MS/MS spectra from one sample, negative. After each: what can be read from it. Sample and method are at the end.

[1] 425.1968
strong (>30%): 381.2070 [C24H29O4- loss of CO2]
medium (5-30%): 113.0244 [C5H5O3-] 123.0451 [C7H7O2-] 153.0557 [C8H9O3-] 202.0788 339.1962 [C22H27O3- loss of C3H2O3]
Call: The ion is C25H29O6-. Estimated probability 1.00.

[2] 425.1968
strong (>30%): 425.1969 [precursor]
medium (5-30%): 133.0659 [C9H9O-] 149.0609 [C9H9O2-] 151.0765 [C9H11O2-] 195.0661 [C10H11O4-] 259.1340 [C16H19O3- loss of C9H10O3] 381.2083 397.2019 [C24H29O5- loss of CO] 407.1863 [C25H27O5- loss of H2O]
Call: The ion is C25H29O6-. Estimated probability 1.00.

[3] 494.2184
strong (>30%): 175.0765 [C11H11O2-] 352.1190 [C20H18NO5- loss of C8H14O2] 381.1583 [C22H23NO5-•] 425.1483 [C23H23NO7-•] 494.2188 [precursor]
medium (5-30%): 176.0355 [C9H6NO3-] 202.0788 203.0586 [C11H9NO3-•] 204.0668 [C11H10NO3-] 205.0902 [C15H11N-•]
weak (<5%): 54.9139 338.1036 [C19H16NO5- loss of C9H16O2]
Call: The ion is C28H32NO7-. Estimated probability 0.96.

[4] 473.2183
strong (>30%): 357.2067 [C22H29O4- loss of C4H4O4] 427.2125 [C25H31O6- loss of CH2O2]
medium (5-30%): 202.0788 313.2170 [C21H29O2- loss of C5H4O6] 355.1906 [C22H27O4- loss of C4H6O4] 399.2177 [C24H31O5- loss of C2H2O3]
Call: Ion formula probably C26H33O8-. Estimated probability 0.71.

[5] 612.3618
strong (>30%): 566.3561 [C28H48N5O7- loss of CH2O2]
medium (5-30%): 299.1725 [C13H23N4O4-] 484.2776 [C22H38N5O7- loss of C7H12O2] 567.3583
weak (<5%): 88.0404 202.0788 281.1620 [C13H21N4O3-] 292.2031 327.2036 382.2095 441.3078
Call: The ion is C29H50N5O9-. Class: Peptidomimetics. Estimated probability 0.96.

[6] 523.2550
strong (>30%): 477.2494 [C26H37O8- loss of CH2O2]
medium (5-30%): 202.0788 347.2223 [C21H31O4- loss of C6H8O6] 389.2336 [C23H33O5- loss of C4H6O5] 417.2281 [C24H33O6- loss of C3H6O4] 445.2229 [C25H33O7- loss of C2H6O3] 478.2518 523.2548 [precursor]
weak (<5%): 375.2174 459.2384 [C26H35O7- loss of CH2O2 + H2O]
Call: The ion is C27H39O10-. Estimated probability 1.00.

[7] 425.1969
strong (>30%): 381.2076 [C24H29O4- loss of CO2]
medium (5-30%): 202.0788 339.1965 [C22H27O3- loss of C3H2O3] 425.2029
Call: Likely formula C25H30O6 ([M-H]-, ion C25H29O6-). Estimated probability 0.99.

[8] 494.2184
strong (>30%): 175.0768 [C11H11O2-] 352.1194 [C20H18NO5- loss of C8H14O2] 381.1587 [C22H23NO5-•] 425.1487 [C23H23NO7-•] 494.2193 [precursor]
medium (5-30%): 202.0788 203.0590 [C11H9NO3-•] 204.0670 [C11H10NO3-] 205.0741 [C11H11NO3-•]
Call: The ion is C28H32NO7-. Estimated probability 0.96.

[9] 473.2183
strong (>30%): 427.2132 [C25H31O6- loss of CH2O2]
medium (5-30%): 357.2071 [C22H29O4- loss of C4H4O4] 399.2177 [C24H31O5- loss of C2H2O3]
weak (<5%): 202.0788 428.2159 473.2190 [precursor]
Call: Ion formula probably C26H33O8-. Estimated probability 0.71.

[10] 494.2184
strong (>30%): 205.0887 381.1584 [C22H23NO5-•] 425.1483 [C23H23NO7-•] 494.2188 [precursor]
medium (5-30%): 175.0766 [C11H11O2-] 202.0788 203.0585 204.0667 [C11H10NO3-] 219.0540 352.1191 [C20H18NO5- loss of C8H14O2]
weak (<5%): 54.9139 176.0354 [C9H6NO3-] 220.0616 [C11H10NO4-] 338.1043 [C19H16NO5- loss of C9H16O2] 426.1527
Call: Likely formula C28H33NO7 ([M-H]-, ion C28H32NO7-). Estimated probability 0.92.

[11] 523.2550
strong (>30%): 477.2496 [C26H37O8- loss of CH2O2]
medium (5-30%): 347.2227 [C21H31O4- loss of C6H8O6] 389.2337 [C23H33O5- loss of C4H6O5] 417.2283 [C24H33O6- loss of C3H6O4] 445.2231 [C25H33O7- loss of C2H6O3] 478.2535 523.2554 [precursor]
weak (<5%): 202.0788 459.2391 [C26H35O7- loss of CH2O2 + H2O]
Call: The ion is C27H39O10-. Estimated probability 1.00.

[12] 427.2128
strong (>30%): 427.2130 [precursor]
medium (5-30%): 357.2070 [C22H29O4- loss of C3H2O2] 395.1864 [C24H27O5- loss of CH4O] 399.2178 [C24H31O5- loss of CO]
weak (<5%): 202.0788 313.2171 [C21H29O2- loss of C4H2O4] 339.1949 339.2337 [C23H31O2- loss of C2O4] 355.1892 383.2209 409.2025 [C25H29O5- loss of H2O]
Call: Ion formula probably C25H31O6-. Estimated probability 0.80.

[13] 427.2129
strong (>30%): 427.2121 [precursor]
medium (5-30%): 357.2073 [C22H29O4- loss of C3H2O2] 395.1867 [C24H27O5- loss of CH4O] 399.2181 [C24H31O5- loss of CO]
weak (<5%): 202.0788 313.2179 [C21H29O2- loss of C4H2O4] 339.2341 343.2277 [C22H31O3- loss of C3O3] 355.1886 383.2195 409.2027 [C25H29O5- loss of H2O]
Call: Ion formula probably C25H31O6-. Estimated probability 0.80.

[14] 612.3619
strong (>30%): 484.2779 [C22H38N5O7- loss of C7H12O2] 566.3563 [C28H48N5O7- loss of CH2O2]
medium (5-30%): 299.1725 [C13H23N4O4-] 327.2039 [C15H27N4O4-] 567.3594
weak (<5%): 88.0404 98.0247 115.0514 141.0669 202.0788 228.1717 [C11H22N3O2-] 281.1620 [C13H21N4O3-] 285.1932 292.2038 310.2148 382.2093 441.3082 485.2808
Call: The ion is C29H50N5O9-. Class: Peptidomimetics. Estimated probability 0.96.

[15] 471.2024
strong (>30%): 425.1972 [C25H29O6- loss of CH2O2]
medium (5-30%): 133.0660 [C9H9O-] 151.0765 [C9H11O2-] 195.0664 [C10H11O4-] 202.0788 259.1340 [C16H19O3-] 397.2020 [C24H29O5- loss of C2H2O3] 407.1862 [C25H27O5- loss of CH2O2 + H2O]
Call: The ion is C26H31O8-. Estimated probability 1.00.

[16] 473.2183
strong (>30%): 357.2070 [C22H29O4- loss of C4H4O4] 427.2128 [C25H31O6- loss of CH2O2]
medium (5-30%): 123.0452 [C7H7O2-] 313.2176 [C21H29O2- loss of C5H4O6] 355.1907 [C22H27O4- loss of C4H6O4] 399.2176 [C24H31O5- loss of C2H2O3]
weak (<5%): 202.0788 428.2159
Call: Ion formula probably C26H33O8-. Estimated probability 0.71.

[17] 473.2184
strong (>30%): 427.2127 [C25H31O6- loss of CH2O2]
medium (5-30%): 357.2069 [C22H29O4- loss of C4H4O4] 399.2174 [C24H31O5- loss of C2H2O3]
weak (<5%): 202.0788 428.2164 473.2208 [precursor]
Call: Ion formula probably C26H33O8-. Estimated probability 0.71.

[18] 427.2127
strong (>30%): 427.2128 [precursor]
medium (5-30%): 357.2069 [C22H29O4- loss of C3H2O2] 395.1863 [C24H27O5- loss of CH4O] 399.2176 [C24H31O5- loss of CO]
weak (<5%): 202.0788 313.2178 [C21H29O2- loss of C4H2O4] 339.2337 [C23H31O2- loss of C2O4] 383.2191 409.2013 [C25H29O5- loss of H2O]
Call: Ion formula probably C25H31O6-. Estimated probability 0.80.

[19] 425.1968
strong (>30%): 425.1971 [precursor]
medium (5-30%): 195.0661 [C10H11O4-] 202.0788 259.1344 [C16H19O3- loss of C9H10O3] 381.2083 397.2022 [C24H29O5- loss of CO]
Call: Likely formula C25H30O6 ([M-H]-, ion C25H29O6-). Estimated probability 0.91.
Ranked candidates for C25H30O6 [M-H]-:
  CC(C)CCCC(C)CCc1ccc2c(c1)OC(c1cc(O)c(O)c(O)c1)C(=O)C2=O (0.15)
  7-decyl-2-(3,4,5-trihydroxyphenyl)chromene-3,4-dione, CCCCCCCCCCc1ccc2c(c1)OC(c1cc(O)c(O)c(O)c1)C(=O)C2=O (0.05)
  something else (0.80)

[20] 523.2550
strong (>30%): 477.2495 [C26H37O8- loss of CH2O2]
medium (5-30%): 202.0788 347.2224 [C21H31O4- loss of C6H8O6] 389.2339 [C23H33O5- loss of C4H6O5] 417.2282 [C24H33O6- loss of C3H6O4] 445.2230 [C25H33O7- loss of C2H6O3] 478.2527 523.2554 [precursor]
weak (<5%): 459.2393 [C26H35O7- loss of CH2O2 + H2O]
Call: The ion is C27H39O10-. Estimated probability 1.00.

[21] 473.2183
strong (>30%): 427.2115 [C25H31O6- loss of CH2O2]
medium (5-30%): 202.0788 383.2236 [C24H31O4- loss of C2H2O4] 397.2027 [C24H29O5- loss of C2H4O3] 429.2306 473.2203 [precursor]
weak (<5%): 399.2160
Call: The ion is C26H33O8-. Estimated probability 0.99.

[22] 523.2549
strong (>30%): 477.2496 [C26H37O8- loss of CH2O2]
medium (5-30%): 202.0788 347.2227 [C21H31O4- loss of C6H8O6] 389.2334 [C23H33O5- loss of C4H6O5] 417.2281 [C24H33O6- loss of C3H6O4] 445.2231 [C25H33O7- loss of C2H6O3] 478.2532 523.2551 [precursor]
weak (<5%): 459.2393 [C26H35O7- loss of CH2O2 + H2O]
Call: The ion is C27H39O10-. Estimated probability 1.00.

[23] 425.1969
strong (>30%): 425.1973 [precursor]
medium (5-30%): 202.0788 397.2024 [C24H29O5- loss of CO]
weak (<5%): 381.2077 [C24H29O4- loss of CO2]
Call: Likely formula C25H30O6 ([M-H]-, ion C25H29O6-). Estimated probability 0.92.

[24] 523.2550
strong (>30%): 347.2224 [C21H31O4- loss of C6H8O6] 445.2229 [C25H33O7- loss of C2H6O3] 477.2494 [C26H37O8- loss of CH2O2]
medium (5-30%): 96.9602 202.0788 345.2066 [C21H29O4- loss of C6H10O6] 417.2285 [C24H33O6- loss of C3H6O4] 459.2383 [C26H35O7- loss of CH2O2 + H2O] 478.2529
Call: The ion is C27H39O10-. Estimated probability 1.00.

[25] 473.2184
strong (>30%): 427.2128 [C25H31O6- loss of CH2O2]
medium (5-30%): 357.2068 [C22H29O4- loss of C4H4O4] 399.2178 [C24H31O5- loss of C2H2O3] 473.2194 [precursor]
weak (<5%): 202.0788 428.2160
Call: Ion formula probably C26H33O8-. Estimated probability 0.71.

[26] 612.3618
strong (>30%): 566.3558 [C28H48N5O7- loss of CH2O2]
medium (5-30%): 299.1723 [C13H23N4O4-] 484.2774 [C22H38N5O7- loss of C7H12O2] 567.3586
weak (<5%): 88.0403 202.0788 281.1617 [C13H21N4O3-] 441.3077
Call: The ion is C29H50N5O9-. Class: Peptidomimetics. Estimated probability 0.96.

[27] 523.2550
strong (>30%): 347.2223 [C21H31O4- loss of C6H8O6] 445.2227 [C25H33O7- loss of C2H6O3] 477.2490 [C26H37O8- loss of CH2O2]
medium (5-30%): 202.0788 345.2064 [C21H29O4- loss of C6H10O6] 417.2276 [C24H33O6- loss of C3H6O4] 459.2391 [C26H35O7- loss of CH2O2 + H2O]
Call: The ion is C27H39O10-. Estimated probability 1.00.

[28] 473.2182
strong (>30%): 427.2127 [C25H31O6- loss of CH2O2]
medium (5-30%): 202.0788 357.2067 [C22H29O4- loss of C4H4O4] 399.2175 [C24H31O5- loss of C2H2O3]
weak (<5%): 428.2165 473.2176 [precursor]
Call: Ion formula probably C26H33O8-. Estimated probability 0.71.

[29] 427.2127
strong (>30%): 427.2129 [precursor]
medium (5-30%): 357.2069 [C22H29O4- loss of C3H2O2] 399.2176 [C24H31O5- loss of CO]
weak (<5%): 61.9884 202.0788 313.2177 [C21H29O2- loss of C4H2O4] 339.2334 [C23H31O2- loss of C2O4] 355.1890 383.2194 395.1859 [C24H27O5- loss of CH4O] 409.2018 [C25H29O5- loss of H2O]
Call: Ion formula probably C25H31O6-. Estimated probability 0.80.
